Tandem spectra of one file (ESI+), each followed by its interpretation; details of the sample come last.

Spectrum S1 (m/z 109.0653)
109.065 = 751 "C7H9O+ (precursor)", 107.086 = 24, 98.008 = 19, 97.010 = 23, 94.042 = 47, 92.050 = 14, 91.055 = 52 "C7H7+ loss of H2O", 89.003 = 45, 88.005 = 111, 87.005 = 192, 86.007 = 52, 82.074 = 83, 82.066 = 21, 81.071 = 755 "C6H9+ loss of CO", 81.034 = 916 "C5H5O+ loss of C2H4", 80.058 = 12, 79.055 = 344 "C6H7+ loss of CH2O", 77.999 = 49, 74.999 = 17, 72.938 = 39, 69.071 = 40, 69.034 = 17, 68.059 = 14, 67.055 = 1000 "C5H7+ loss of C2H2O", 65.039 = 40 "C5H5+ loss of C2H4O", 55.055 = 66 "C4H7+ loss of C3H2O", 53.040 = 88 "C4H5+ loss of C3H4O", 53.003 = 10
Call: Composition C7H9O+; not identified further. Retention time: 811 s.

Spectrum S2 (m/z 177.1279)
177.128 = 1000 "C12H17O+ (precursor)", 169.036 = 19, 159.138 = 23, 159.117 = 361 "C12H15+ loss of H2O", 159.081 = 167, 158.961 = 29, 149.133 = 69 "C11H17+ loss of CO", 149.096 = 63 "C10H13O+ loss of C2H4", 149.024 = 245, 145.029 = 68, 135.945 = 56, 135.117 = 121 "C10H15+ loss of C2H2O", 135.081 = 91 "C9H11O+ loss of C3H6", 133.102 = 26 "C10H13+ loss of C2H4O", 131.086 = 158 "C10H11+ loss of C2H6O", 128.951 = 150, 123.081 = 52 "C8H11O+ loss of C4H6", 121.102 = 139 "C9H13+ loss of C3H4O", 121.065 = 22 "C8H9O+ loss of C4H8", 119.086 = 203 "C9H11+ loss of C3H6O", 117.070 = 73 "C9H9+ loss of C3H8O", 114.972 = 50, 113.060 = 22, 107.086 = 115 "C8H11+ loss of C4H6O", 105.070 = 26 "C8H9+ loss of C4H8O", 101.060 = 97, 99.045 = 22, 95.086 = 67 "C7H11+ loss of C5H6O", 93.071 = 67 "C7H9+ loss of C5H8O", 91.055 = 31 "C7H7+ loss of C5H10O", 89.060 = 20, 81.071 = 61 "C6H9+ loss of C6H8O", 79.055 = 19 "C6H7+ loss of C6H10O", 69.034 = 27 "C4H5O+ loss of C8H12", 59.050 = 376 "C3H7O+ loss of C9H10", 57.071 = 19 "C4H9+ loss of C8H8O"
Call: Composition C12H17O+; not identified further. Retention time: 811 s.

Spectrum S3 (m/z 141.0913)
141.091 = 332 "C8H13O2+ (precursor)", 126.973 = 52, 123.117 = 301, 123.081 = 364 "C8H11O+ loss of H2O", 123.044 = 76, 118.968 = 14, 116.973 = 14, 113.965 = 37, 113.096 = 59 "C7H13O+ loss of CO", 113.060 = 63 "C6H9O2+ loss of C2H4", 99.081 = 294 "C6H11O+ loss of C2H2O", 99.056 = 50, 99.045 = 80 "C5H7O2+ loss of C3H6", 97.066 = 139 "C6H9O+ loss of C2H4O", 96.090 = 30, 95.086 = 1000 "C7H11+ loss of CH2O2", 95.050 = 203 "C6H7O+ loss of C2H6O", 93.071 = 41 "C7H9+ loss of CH4O2", 85.065 = 81 "C5H9O+ loss of C3H4O", 85.029 = 143 "C4H5O2+ loss of C4H8", 83.086 = 183 "C6H11+ loss of C2H2O2", 83.050 = 92 "C5H7O+ loss of C3H6O", 81.071 = 569 "C6H9+ loss of C2H4O2", 81.034 = 50 "C5H5O+ loss of C3H8O", 79.055 = 117 "C6H7+ loss of C2H6O2", 72.045 = 22, 71.086 = 68 "C5H11+ loss of C3H2O2", 71.050 = 155 "C4H7O+ loss of C4H6O", 71.014 = 14, 69.071 = 60 "C5H9+ loss of C3H4O2", 67.936 = 15, 67.055 = 287 "C5H7+ loss of C3H6O2", 59.050 = 37, 57.071 = 133 "C4H9+ loss of C4H4O2", 57.034 = 114 "C3H5O+ loss of C5H8O", 55.055 = 113 "C4H7+ loss of C4H6O2"
Call: Composition C8H13O2+; not identified further. Retention time: 811 s.

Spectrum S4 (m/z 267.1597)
267.158 = 253 "C15H23O4+ (precursor)", 249.186 = 115, 249.149 = 310 "C15H21O3+ loss of H2O", 231.138 = 165 "C15H19O2+ loss of 2 H2O", 225.113 = 120 "C12H17O4+ loss of C3H6", 221.154 = 131 "C14H21O2+ loss of CH2O2", 209.118 = 826 "C12H17O3+ loss of C3H6O", 207.138 = 159 "C13H19O2+ loss of C2H4O2", 203.144 = 188 "C14H19O+ loss of CH2O2 + H2O", 191.107 = 272 "C12H15O2+ loss of C3H8O2", 189.128 = 145 "C13H17O+ loss of C2H6O3", 179.107 = 151 "C11H15O2+ loss of C4H8O2", 169.086 = 439 "C9H13O3+ loss of C6H10O", 163.112 = 336 "C11H15O+ loss of C4H8O3", 161.133 = 146 "C12H17+ loss of C3H6O4", 151.076 = 107 "C9H11O2+ loss of C6H12O2", 147.117 = 113 "C11H15+ loss of C4H8O4", 145.102 = 127 "C11H13+ loss of C4H10O4", 139.076 = 122 "C8H11O2+ loss of C7H12O2", 137.097 = 215 "C9H13O+ loss of C6H10O3", 135.117 = 100 "C10H15+ loss of C5H8O4", 135.081 = 123 "C9H11O+ loss of C6H12O3", 133.102 = 151 "C10H13+ loss of C5H10O4", 125.097 = 173 "C8H13O+ loss of C7H10O3", 123.081 = 1000 "C8H11O+ loss of C7H12O3", 121.102 = 475 "C9H13+ loss of C6H10O4", 119.086 = 156 "C9H11+ loss of C6H12O4", 113.060 = 435 "C6H9O2+ loss of C9H14O2", 111.045 = 172 "C6H7O2+ loss of C9H16O2", 109.102 = 267 "C8H13+ loss of C7H10O4", 109.065 = 388 "C7H9O+ loss of C8H14O3", 107.086 = 142 "C8H11+ loss of C7H12O4", 98.985 = 177, 97.065 = 150 "C6H9O+ loss of C9H14O3", 95.086 = 171 "C7H11+ loss of C8H12O4", 81.071 = 114 "C6H9+ loss of C9H14O4"
Call: Composition C15H23O4+; not identified further. Retention time: 812 s.

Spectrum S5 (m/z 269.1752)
233.154 = 213 "C15H21O2+ loss of 2 H2O", 223.170 = 402 "C14H23O2+ loss of CH2O2", 209.118 = 191 "C12H17O3+ loss of C3H8O", 205.159 = 256 "C14H21O+ loss of CH2O2 + H2O", 193.123 = 179 "C12H17O2+ loss of C3H8O2", 191.144 = 191 "C13H19O+ loss of C2H6O3", 191.107 = 248 "C12H15O2+ loss of C3H10O2", 169.086 = 1000 "C9H13O3+ loss of C6H12O", 167.107 = 175 "C10H15O2+ loss of C5H10O2", 165.128 = 180 "C11H17O+ loss of C4H8O3", 165.091 = 800 "C10H13O2+ loss of C5H12O2", 163.112 = 222 "C11H15O+ loss of C4H10O3", 153.091 = 227 "C9H13O2+ loss of C6H12O2", 151.076 = 245 "C9H11O2+ loss of C6H14O2", 149.096 = 271 "C10H13O+ loss of C5H12O3", 147.117 = 415 "C11H15+ loss of C4H10O4", 147.081 = 222 "C10H11O+ loss of C5H14O3", 145.102 = 183 "C11H13+ loss of C4H12O4", 137.096 = 204 "C9H13O+ loss of C6H12O3", 125.096 = 165 "C8H13O+ loss of C7H12O3", 123.117 = 169 "C9H15+ loss of C6H10O4", 123.081 = 890 "C8H11O+ loss of C7H14O3", 121.102 = 493 "C9H13+ loss of C6H12O4", 113.060 = 309 "C6H9O2+ loss of C9H16O2", 111.081 = 243 "C7H11O+ loss of C8H14O3", 111.045 = 357 "C6H7O2+ loss of C9H18O2", 109.102 = 316 "C8H13+ loss of C7H12O4", 109.065 = 614 "C7H9O+ loss of C8H16O3", 107.086 = 247 "C8H11+ loss of C7H14O4", 101.060 = 173 "C5H9O2+ loss of C10H16O2", 97.066 = 321 "C6H9O+ loss of C9H16O3", 95.086 = 273 "C7H11+ loss of C8H14O4", 93.071 = 186 "C7H9+ loss of C8H16O4", 83.086 = 199 "C6H11+ loss of C9H14O4", 81.071 = 196 "C6H9+ loss of C9H16O4", 69.071 = 168 "C5H9+"
Call: Ion C15H25O4+, likely [M+H]+ of C15H24O4; structure open. Retention time: 812 s.

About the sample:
Source given for the study: C57BL/6
Mass spectrometer: Q-Exactive
Study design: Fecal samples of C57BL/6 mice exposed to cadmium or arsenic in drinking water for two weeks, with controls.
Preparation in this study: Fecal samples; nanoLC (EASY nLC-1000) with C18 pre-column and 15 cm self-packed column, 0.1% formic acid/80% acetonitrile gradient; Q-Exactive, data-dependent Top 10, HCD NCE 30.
Method: nanoLC Q-Exactive positive DDA
Study: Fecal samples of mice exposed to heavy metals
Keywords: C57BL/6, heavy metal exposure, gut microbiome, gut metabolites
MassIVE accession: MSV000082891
